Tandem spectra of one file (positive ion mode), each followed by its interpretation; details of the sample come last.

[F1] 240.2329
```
43.0546 12 C3H7+
57.0702 34 C4H9+
58.0650 6 C3H8N+
71.0856 18 C5H11+
83.0860 11 C6H11+
85.1013 12 C6H13+
95.0858 8 C7H11+
109.1006 8 C8H13+
183.1723 6
240.2315 100 C15H30NO+ precursor
```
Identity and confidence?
Ion formula C15H30NO+; adduct and structure open.
Ranked candidates for C15H31NO2 [M+H-H2O]+: Lauric isopropanolamide, CCCCCCCCCCCC(=O)NCC(C)O: 15%; N-(3-hydroxypropyl)dodecanamide, CCCCCCCCCCCC(=O)NCCCO: 8%; other: 77%

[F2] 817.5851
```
337.2517 2
355.2630 68 C24H35O2+
356.2646 6
373.2732 100 C24H37O3+
374.2755 11
391.2849 3
781.5566 2
799.5608 4
800.5750 1
817.5784 8 C48H81O10+ precursor
```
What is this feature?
Ion formula C48H81O10+; adduct and structure open. Likely class: Steroids and steroid derivatives.
Ranked candidates for C24H40O5 [2M+H]+: cholic acid, CC(CCC(=O)O)C1CCC2C3C(O)CC4CC(O)CCC4(C)C3CC(O)C12C: 30%; other: 70%

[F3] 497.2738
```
99.0820 1
162.9996 1
173.1323 1
199.0204 7 C6H8NaO6+
303.2119 2
321.2387 100 C18H34NaO3+
322.2411 10
377.2036 1
391.8719 1
497.2716 18 C24H42NaO9+ precursor
```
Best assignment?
Ion C24H42NaO9+, likely [M+Na]+ of C24H42O9; structure open.

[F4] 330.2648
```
69.0701 14 C5H9+
81.0699 15 C6H9+
83.0856 16 C6H11+
93.0696 17 C7H9+
95.0855 18 C7H11+
121.1007 51 C9H13+
133.1009 13 C10H13+
135.1166 44 C10H15+
147.1163 15 C11H15+
277.2158 100 C18H29O2+ (2 H2O + NH3 lost)
```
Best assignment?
Level 3: related to the [M+NH4]+ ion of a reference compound, CC(CCC1(C)C(C)CCC2(CO)C(CO)=CCCC21)CC(=O)O, with -C2H2 (-26.0157 Da). (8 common, 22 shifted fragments) Formula C18H32O4, [M+NH4]+. The scaffold is a hypothesis.

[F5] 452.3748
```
60.0811 18 C3H10N+
69.0702 6 C5H9+
81.0701 2
83.0855 5 C6H11+
85.0285 67 C4H5O2+
97.1011 5 C7H13+
109.1006 2
144.1018 3 C7H14NO2+
184.0724 2
452.3733 100 C27H50NO4+ precursor
```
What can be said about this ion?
Ion formula C27H50NO4+; adduct and structure open. Likely class: Fatty Acyls.

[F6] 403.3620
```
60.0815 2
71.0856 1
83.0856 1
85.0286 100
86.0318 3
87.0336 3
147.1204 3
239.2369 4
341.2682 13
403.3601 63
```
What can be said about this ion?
Unassigned.

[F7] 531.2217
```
199.0190 1
309.1818 10 C19H26NaO2+
355.1876 100 C20H28NaO4+
356.1907 8
531.2194 55 C26H36NaO10+ precursor
```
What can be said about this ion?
Ion C26H36NaO10+, likely [M+Na]+ of C26H36O10; structure open.

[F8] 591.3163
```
96.9874 1
163.0009 1
181.0085 1
199.0212 20 C6H8NaO6+
217.0316 5 C6H10NaO7+
397.2715 1
397.3045 1
415.2809 65 C24H40NaO4+
416.2833 8
591.3121 100 C30H48NaO10+ precursor
```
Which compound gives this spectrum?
Ion C30H48NaO10+, likely [M+Na]+ of C30H48O10; structure open. Likely class: Steroids and steroid derivatives.
Ranked candidates for C30H48O10 [M+Na]+: chenodeoxycholoyl-24-O-(beta-glucuronate), CC(CCC(=O)OC1OC(C(=O)O)C(O)C(O)C1O)C1CCC2C3C(O)CC4CC(O)CCC4(C)C3CCC12C: 18%; hyodeoxycholate 6-O-(beta-glucuronate), CC(CCC(=O)O)C1CCC2C3CC(OC4OC(C(=O)O)C(O)C(O)C4O)C4CC(O)CCC4(C)C3CCC12C: 10%; CC(CCC(=O)O)C1CCC2C3C(O)CC4CC(OC5OC(C(=O)O)C(O)C(O)C5O)CCC4(C)C3CCC12C: 7%; deoxycholoyl-24-O-(beta-glucuronate), CC(CCC(=O)OC1OC(C(=O)O)C(O)C(O)C1O)C1CCC2C3CCC4CC(O)CCC4(C)C3CC(O)C12C: 7%; other: 58%

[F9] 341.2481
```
95.0860 11 C7H11+
107.0852 14 C8H11+
133.1006 27 C10H13+
147.1165 18 C11H15+
159.1149 13
199.1480 13 C15H19+
213.1629 19 C16H21+
231.1378 13 C15H19O2+
281.2267 18 C21H29+ (C2H4O2 lost)
341.2463 100 C23H33O2+ precursor
```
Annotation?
Ion formula C23H33O2+; adduct and structure open. Likely class: Steroids and steroid derivatives.
Ranked candidates for C23H36O4 [M+H-2H2O]+: Nor-3k, 7a-COOH, CC(CC(=O)O)C1CCC2C3C(O)CC4CC(=O)CCC4(C)C3CCC12C: 20%; CC(CC(=O)O)C1CCC2C3C=CC4CC(O)CCC4(C)C3CC(O)C12C: 5%; other: 75%

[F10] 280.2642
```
55.0544 51 C4H7+
56.0496 70 C3H6N+
67.0541 35 C5H7+
69.0702 40 C5H9+
81.0695 36 C6H9+
83.0855 33 C6H11+
220.1776 54
250.2517 34 C17H32N+ (CH2O lost)
262.2509 33
280.2621 100 C18H34NO+ precursor
```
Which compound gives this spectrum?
Ion formula C18H34NO+; adduct and structure open.

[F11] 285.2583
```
81.0696 84 C6H9+
95.0860 100 C7H11+
109.1005 84 C8H13+
123.1161 52 C9H15+
149.1323 96 C11H17+
161.1323 59 C12H17+
175.1474 51 C13H19+
189.1634 66 C14H21+ (C7H12 lost)
203.1790 47 C15H23+ (C6H10 lost)
285.2581 92 C21H33+ precursor
```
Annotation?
Ion formula C21H33+; adduct and structure open. Likely class: Steroids and steroid derivatives.
Ranked candidates: pregnanediol, CC(O)C1CCC2C3CCC4CC(O)CCC4(C)C3CCC12C as [M+H-2H2O]+: 45%; 5alpha-pregnene-3beta-ol, C=CC1CCC2C3CCC4CC(O)CCC4(C)C3CCC12C as [M+H-H2O]+: 4%; other: 51%

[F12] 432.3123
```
76.0395 39 C2H6NO2+
119.0850 11 C9H11+
158.0810 24 C7H12NO3+ (piece *C(C)CCC(=O)NCC(=O)O)
161.1325 15 C12H17+
175.1472 25 C13H19+
201.1628 17 C15H21+
215.1786 21 C16H23+
321.2583 32 C24H33+
339.2668 55 C24H35O+ (C2H7NO3 lost)
414.2991 100 C26H40NO3+ (H2O lost)
```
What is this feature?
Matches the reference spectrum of Glycoursodeoxycholic acid. Formula C26H43NO5, ion [M+H-H2O]+, structure CC(CCC(=O)NCC(=O)O)C1CCC2C3C(O)CC4CC(O)CCC4(C)C3CCC12C.

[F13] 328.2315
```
67.0547 75 C5H7+
69.0701 50 C5H9+
81.0701 100 C6H9+
93.0698 78 C7H9+
95.0852 79 C7H11+
107.0853 45 C8H11+
109.1010 55 C8H13+
121.1012 58 C9H13+
157.1033 35
191.1801 42 C14H23+
```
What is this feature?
Ion formula C18H34NO2S+; adduct and structure open.

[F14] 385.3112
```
95.0852 30 C7H11+
129.0909 30 C7H13O2+
135.1160 27 C10H15+
147.1159 20 C11H15+
215.1777 26
227.1795 21 C17H23+
241.1947 20 C18H25+
349.2879 23 C26H37+ (2 H2O lost)
367.2992 22 C26H39O+ (H2O lost)
385.3096 100 C26H41O2+ precursor
```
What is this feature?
Ion formula C26H41O2+; adduct and structure open.

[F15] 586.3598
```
81.0687 5
141.0185 3
161.1321 4
175.1478 3
221.1506 4
321.2588 3
339.2671 10
357.2780 100 C24H37O2+
358.2817 12
375.2893 5 C24H39O3+
```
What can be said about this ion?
Ion C30H52NO10+, likely [M+NH4]+ of C30H48O10; structure open. Likely class: Steroids and steroid derivatives.
Ranked candidates for C30H48O10 [M+NH4]+: CC(CCC(=O)O)C1CCC2C3C(O)CC4CC(OC5OC(C(=O)O)C(O)C(O)C5O)CCC4(C)C3CCC12C: 14%; chenodeoxycholoyl-24-O-(beta-glucuronate), CC(CCC(=O)OC1OC(C(=O)O)C(O)C(O)C1O)C1CCC2C3C(O)CC4CC(O)CCC4(C)C3CCC12C: 11%; hyodeoxycholate 6-O-(beta-glucuronate), CC(CCC(=O)O)C1CCC2C3CC(OC4OC(C(=O)O)C(O)C(O)C4O)C4CC(O)CCC4(C)C3CCC12C: 6%; deoxycholic acid 3-glucuronide, CC(CCC(=O)O)C1CCC2C3CCC4CC(OC5OC(C(=O)O)C(O)C(O)C5O)CCC4(C)C3CC(O)C12C: 5%; other: 64%

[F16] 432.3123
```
76.0395 23 C2H6NO2+
158.0807 10 C7H12NO3+ (piece *C(C)CCC(=O)NCC(=O)O)
161.1325 7 C12H17+
211.1479 7 C16H19+
215.1793 13 C16H23+
229.1580 8 C16H21O+
321.2573 23 C24H33+
339.2679 43 C24H35O+ (C2H7NO3 lost)
414.3001 100 C26H40NO3+ (H2O lost)
415.3024 9
```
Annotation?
[M+H-H2O]+, C26H43NO5, CC(CCC(=O)NCC(=O)O)C1CCC2C3C(O)CC4CC(O)CCC4(C)C3CCC12C, Glycoursodeoxycholic acid [level 2].

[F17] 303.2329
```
67.0553 51
81.0695 56 C6H9+
95.0852 100 C7H11+
109.1009 75 C8H13+
119.0853 57 C9H11+
121.0998 93
135.1162 49 C10H15+
147.1167 58 C11H15+
161.1332 69 C12H17+
229.1941 68 C17H25+ (C3H6O2 lost)
```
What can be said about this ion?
Ion formula C20H31O2+; adduct and structure open.

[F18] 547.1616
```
256.0717 1
274.0839 11 C15H14O5+•
485.1570 2
498.1301 1
501.1537 2 C29H25O8+ (CH2O2 lost)
511.1352 2
529.1474 26 C30H25O9+ (H2O lost)
529.1989 4
530.1533 4
547.1585 100 C30H27O10+ precursor
```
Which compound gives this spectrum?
Ion C30H27O10+, likely [M+H]+ of C30H26O10; structure open. Likely class: Naphthopyrans.
Ranked candidates for C30H26O10 [M+H]+: Chaetochromin, CC1Oc2cc3c(-c4c(O)cc(O)c5c(O)c6c(cc45)OC(C)C(C)C6=O)c(O)cc(O)c3c(O)c2C(=O)C1C: 30%; Vioxanthin, COc1cc2cc3c(c(O)c2c(O)c1-c1c(OC)cc2cc4c(c(O)c2c1O)C(=O)OC(C)C4)C(=O)OC(C)C3: 21%; Pigmentosin A, COc1cc(O)c2c(O)c3c(cc2c1-c1c(OC)cc(O)c2c(O)c4c(cc12)CC(C)OC4=O)CC(C)OC3=O: 19%; CC1(O)CC(=O)c2c(cc3c(-c4c(O)cc(O)c5c(O)c6c(cc45)CC(C)(O)CC6=O)c(O)cc(O)c3c2O)C1: 4%; other: 26%

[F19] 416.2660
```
76.0397 43
81.0697 100 C6H9+
95.0853 50 C7H11+
107.0850 20 C8H11+
109.1010 34 C8H13+
121.1009 56 C9H13+
135.1161 31 C10H15+
137.1325 23 C10H17+
149.1320 45 C11H17+
323.2726 20
```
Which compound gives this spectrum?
Ion formula C21H38NO7+; adduct and structure open.

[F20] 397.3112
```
81.0697 37 C6H9+
95.0855 14 C7H11+
109.1007 30 C8H13+
145.1018 43 C11H13+
159.1176 40 C12H15+
161.1304 20
213.1631 44 C16H21+
215.1780 13
223.1703 28
397.3083 100 C27H41O2+ precursor
```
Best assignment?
Ion formula C27H41O2+; adduct and structure open.
Ranked candidates: Calcitetrol, C=C1C(=CC=C2CCCC3(C)C2CCC3C(C)CCC(O)C(C)(C)O)CC(O)CC1O as [M+H-2H2O]+: 7%; C=C(C)CCC1=C(C)C2C(CC3C4CC=C5CC(O)CCC5(C)C4CCC32C)O1 as [M+H]+: 4%; other: 89%

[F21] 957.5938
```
86.0967 1
104.1068 19 C5H14NO+
431.2160 6
468.3065 1
482.3223 1
490.2897 49 C22H46NNaO7P+
491.2926 4
571.4078 1
957.5895 100 C44H92N2NaO14P2+ precursor
```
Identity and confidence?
Ion formula C44H92N2NaO14P2+; adduct and structure open. Likely class: Glycerophospholipids.

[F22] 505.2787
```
199.0206 3
217.0322 3
311.2332 3
329.2451 100 C20H34NaO2+
330.2475 11
487.2638 3
505.2765 19 C26H42NaO8+ precursor
```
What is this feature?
Ion C26H42NaO8+, likely [M+Na]+ of C26H42O8; structure open.

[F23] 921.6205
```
472.3032 100 C26H43NNaO5+
473.3060 8
921.6160 24 C52H86N2NaO10+ precursor
```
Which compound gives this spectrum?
Ion formula C52H86N2NaO10+; adduct and structure open. Likely class: Steroids and steroid derivatives.

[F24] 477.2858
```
95.0856 13 C7H11+
141.0187 9 C6H5O4+
147.1163 10 C11H15+
187.1491 5
189.1624 6
283.2416 100 C21H31+
284.2448 9
301.2518 13 C21H33O+
450.2000 12
460.1826 8
```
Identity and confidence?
Ion formula C27H41O7+; adduct and structure open.
Ranked candidates: CC(OC1OC(C(=O)O)C(O)C(O)C1O)C1CCC2C3CC(O)C4CC(O)CCC4(C)C3CCC12C as [M+H-2H2O]+: 18%; CC(=O)C1CCC2C3CCC4CC(OC5OC(C(=O)O)C(O)C(O)C5O)CCC4(C)C3CCC12C as [M+H-H2O]+ (in silico): 12%; other: 70%

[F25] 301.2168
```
69.0701 49 C5H9+
79.0555 27
81.0703 58 C6H9+
107.0865 28
117.0707 100 C9H9+
129.0703 41 C10H9+
143.0863 30 C11H11+
187.1462 26
241.1935 27
245.1492 29
```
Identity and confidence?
Ion formula C20H29O2+; adduct and structure open.

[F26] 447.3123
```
97.0646 16 C6H9O+
227.1415 10
267.1744 25
269.1886 12
365.2834 13 C26H37O+ (CH6O4 lost)
375.2681 11 C27H35O+ (H8O4 lost)
393.2788 77 C27H37O2+ (3 H2O lost)
411.2889 100 C27H39O3+ (2 H2O lost)
412.2909 10
429.2997 10 C27H41O4+ (H2O lost)
```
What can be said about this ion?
Ion formula C27H43O5+; adduct and structure open. Likely class: Steroids and steroid derivatives.

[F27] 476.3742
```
60.0811 13 C3H10N+
67.0543 5 C5H7+
81.0695 4 C6H9+
85.0282 32 C4H5O2+
95.0851 6 C7H11+
109.1011 3 C8H13+
121.1001 5 C9H13+
144.1027 3 C7H14NO2+
417.2981 3 C26H41O4+ (C3H9N lost)
476.3724 100 C29H50NO4+ precursor
```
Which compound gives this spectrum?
[M+H]+ of CAR 22:4, C29H49NO4 (rule-based lipid annotation).

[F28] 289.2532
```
43.0547 100 C3H7+
71.0491 62 C4H7O+
81.0698 62 C6H9+
93.0691 67 C7H9+
95.0855 69 C7H11+
107.0853 78 C8H11+
109.1008 55 C8H13+
121.1010 89 C9H13+
149.1316 79 C11H17+
203.1794 55 C15H23+ (C5H10O lost)
```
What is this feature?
Ion formula C20H33O+; adduct and structure open.

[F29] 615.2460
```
241.0965 13 C14H13N2O2+
283.1076 12 C16H15N2O3+
301.1180 78 C16H17N2O4+
329.1125 25 C17H17N2O5+
524.2038 17 C27H30N3O8+ (C6H5N lost)
543.2198 8
555.2199 8
597.2337 65 C33H33N4O7+ (H2O lost)
598.2397 42 C33H34N4O7+•
615.2438 100 C33H35N4O8+ precursor
```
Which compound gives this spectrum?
Ion C33H35N4O8+, likely [M+H]+ of C33H34N4O8; structure open.

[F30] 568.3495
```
194.1552 1
248.2022 2
321.2552 3
339.2675 10 C24H35O+
356.2944 100 C24H38NO+
357.2968 11
374.3050 12 C24H40NO2+
375.3066 2
392.3159 7 C24H42NO3+
532.3260 7 C30H46NO7+ (2 H2O lost)
```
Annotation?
Ion C30H50NO9+, likely [M+H]+ of C30H49NO9; structure open. Likely class: Steroids and steroid derivatives.
Ranked candidates for C30H49NO9 [M+H]+: CC(CCC(N)=O)C1CCC2C3CCC4CC(OC5OC(C(=O)O)C(O)C(O)C5O)CCC4(C)C3CC(O)C12C (in silico): 20%; other: 80%

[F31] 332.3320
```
43.0546 2
58.0653 4 C3H8N+
95.0851 2
119.0854 100 C9H11+
120.0877 2
121.0995 1
133.1015 2
212.2373 15 C14H30N+
214.2524 4 C14H32N+
332.3301 16 C23H42N+ precursor
```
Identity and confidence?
Ion formula C23H42N+; adduct and structure open. Likely class: Benzene and substituted derivatives.

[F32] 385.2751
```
57.0336 40 C3H5O+
67.0542 94 C5H7+
79.0540 90 C6H7+
81.0698 70 C6H9+
91.0539 100 C7H7+
93.0698 89 C7H9+
95.0854 54 C7H11+
105.0697 45 C8H9+
107.0849 40 C8H11+
119.0857 39 C9H11+
```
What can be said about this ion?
Ion formula C25H37O3+; adduct and structure open.

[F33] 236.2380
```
43.0547 8 C3H7+
57.0700 10 C4H9+
67.0543 11 C5H7+
69.0699 8 C5H9+
79.0542 8 C6H7+
81.0569 7
81.0693 13 C6H9+
82.0651 62 C5H8N+
96.0801 12 C6H10N+
236.2365 100 C16H30N+ precursor
```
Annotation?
Ion formula C16H30N+; adduct and structure open.

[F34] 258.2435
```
43.0550 29 C3H7+
44.0501 64 C2H6N+
57.0703 60 C4H9+
58.0650 12 C3H8N+
62.0603 49 C2H8NO+
71.0858 12 C5H11+
72.0442 42 C3H6NO+
212.2367 22 C14H30N+ (CH2O2 lost)
230.2471 100 C14H32NO+ (CO lost)
240.2323 30 C15H30NO+ (H2O lost)
```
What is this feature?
Lipid: NAE 13:0 (C15H31NO2, [M+H]+).

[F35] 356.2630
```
61.0107 29 C2H5S+
67.0547 68 C5H7+
69.0701 39 C5H9+
81.0697 99 C6H9+
87.0260 39 C4H7S+
95.0852 100 C7H11+
109.1009 37 C8H13+
123.1161 26 C9H15+
157.1042 38 C9H17S+
339.2337 28 C20H35O2S+ (NH3 lost)
```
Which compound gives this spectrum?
Level 4: C20H37NO2S | [M+H]+.

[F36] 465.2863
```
81.0700 34 C6H9+
95.0855 34 C7H11+
107.0859 37 C8H11+
109.1014 51 C8H13+
149.1321 51 C11H17+
161.1320 46 C12H17+
163.1482 43 C12H19+
175.1475 33 C13H19+
215.1791 34 C16H23+
271.2421 100 C20H31+
```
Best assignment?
Ion formula C26H41O7+; adduct and structure open.

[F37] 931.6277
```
86.0979 2
319.2425 2
412.2827 28 C26H38NO3+
430.2935 46 C26H40NO4+
431.2966 4
448.3041 43 C26H42NO5+
449.3073 6
466.3161 100 C26H44NO6+
467.3165 9
931.6214 19 C52H87N2O12+ precursor
```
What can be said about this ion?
Ion formula C52H87N2O12+; adduct and structure open. Likely class: Steroids and steroid derivatives.

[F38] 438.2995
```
60.0811 2
86.0962 5 C5H12N+
104.1066 18 C5H14NO+
124.9995 4
166.0618 3
184.0733 100 C5H15NO4P+
185.0737 2
438.2970 36 C21H45NO6P+ precursor
```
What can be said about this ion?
Ion C21H45NO6P+, likely [M+H]+ of C21H44NO6P; structure open. Likely class: Glycerophospholipids.

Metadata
Species: Homo sapiens
Mass spectrometer: 6545 Q-TOF LC/MS
This injection: dose: 50 uL injection
Project: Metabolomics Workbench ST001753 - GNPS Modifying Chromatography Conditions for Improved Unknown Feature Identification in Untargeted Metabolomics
